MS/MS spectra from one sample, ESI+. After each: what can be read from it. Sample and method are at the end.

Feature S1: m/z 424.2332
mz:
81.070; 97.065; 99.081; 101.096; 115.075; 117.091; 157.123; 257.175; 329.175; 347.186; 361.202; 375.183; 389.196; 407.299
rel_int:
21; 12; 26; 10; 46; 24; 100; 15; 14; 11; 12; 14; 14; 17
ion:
C6H9+; C6H9O+; C6H11O+; C6H13O+; C6H11O2+; C6H13O2+; C9H17O2+; C14H25O4+ loss of C8H9NO3; C20H25O4+ loss of C2H9NO3; C20H27O5+ loss of C2H7NO2; C21H29O5+ loss of CH5NO2; -; C22H29O6+ loss of H2O + NH3; -
C22H34NO7+; most likely C22H30O7 as [M+NH4]+. No structure assigned. Estimated probability 0.96. Observed at 541 s.

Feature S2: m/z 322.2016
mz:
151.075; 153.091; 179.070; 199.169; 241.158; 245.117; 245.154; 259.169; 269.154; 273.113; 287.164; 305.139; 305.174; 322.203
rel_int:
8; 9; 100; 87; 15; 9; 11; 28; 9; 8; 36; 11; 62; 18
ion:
C9H11O2+ loss of C9H17NO2; C9H13O2+ loss of C9H15NO2; C10H11O3+ loss of C8H17NO; C12H23O2+ loss of C6H5NO2; C17H21O+ loss of CH7NO3; C15H17O3+ loss of C3H11NO; C16H21O2+ loss of C2H7NO2; C17H23O2+ loss of CH5NO2; C18H21O2+ loss of 2 H2O + NH3; -; C18H23O3+ loss of H2O + NH3; -; C18H25O4+ loss of NH3; C18H28NO4+ precursor
Composition C18H28NO4+; not identified further. Estimated probability 1.00. Observed at 540 s.

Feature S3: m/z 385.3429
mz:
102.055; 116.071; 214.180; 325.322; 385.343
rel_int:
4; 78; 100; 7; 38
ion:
C4H8NO2+; C5H10NO2+; C12H24NO2+ loss of C10H21NO; C20H41N2O+ loss of C2H4O2; C22H45N2O3+ precursor
C22H45N2O3+; most likely C22H44N2O3 as [M+H]+. No structure assigned. Estimated probability 0.99. Observed at 539 s.

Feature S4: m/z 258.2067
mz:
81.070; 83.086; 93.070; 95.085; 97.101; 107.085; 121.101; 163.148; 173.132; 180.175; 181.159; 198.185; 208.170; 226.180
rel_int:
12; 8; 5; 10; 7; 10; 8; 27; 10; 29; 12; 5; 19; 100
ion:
C6H9+ loss of C8H19NO3; C6H11+ loss of C8H17NO3; C7H9+ loss of C7H19NO3; C7H11+ loss of C7H17NO3; C7H13+ loss of C7H15NO3; C8H11+ loss of C6H17NO3; C9H13+ loss of C5H15NO3; C12H19+ loss of C2H9NO3; C13H17+ loss of CH11NO3; C12H22N+ loss of C2H6O3; C12H21O+ loss of C2H7NO2; C12H24NO+ loss of C2H4O2; C13H22NO+ loss of CH6O2; C13H24NO2+ loss of CH4O
Composition C14H28NO3+; not identified further. Class: Fatty Acyls. Estimated probability 1.00. Observed at 535 s.

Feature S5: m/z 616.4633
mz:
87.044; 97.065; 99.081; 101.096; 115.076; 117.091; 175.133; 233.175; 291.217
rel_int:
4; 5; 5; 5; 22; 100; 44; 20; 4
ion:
C4H7O2+; C6H9O+; C6H11O+; C6H13O+; C6H11O2+; C6H13O2+; C9H19O3+; C12H25O4+; C15H31O5+
[M+NH4]+ of C30H62O11: PPG (10), CC(O)COC(C)COC(C)COC(C)COC(C)COC(C)COC(C)COC(C)COC(C)COC(C)CO, or an isomer much like it. Class: Organooxygen compounds. Estimated probability 0.94. Observed at 542 s.
Ranked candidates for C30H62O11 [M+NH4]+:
- PPG (10), CC(O)COC(C)COC(C)COC(C)COC(C)COC(C)COC(C)COC(C)COC(C)COC(C)CO: 0.48
- CC(O)COC(C)COC(C)COC(C)COC(C)COCC(C)OCC(C)OCC(C)OCC(C)OCC(C)O: 0.10
- not listed: 0.42

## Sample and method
Source given for the study: Ocean Environmental Samples
Mass spectrometer: Q Exactive
Method: Q Exactive
Title: 220420 EcoHABMBARI0421 EnvMetabOrbi
Tags: Ocean
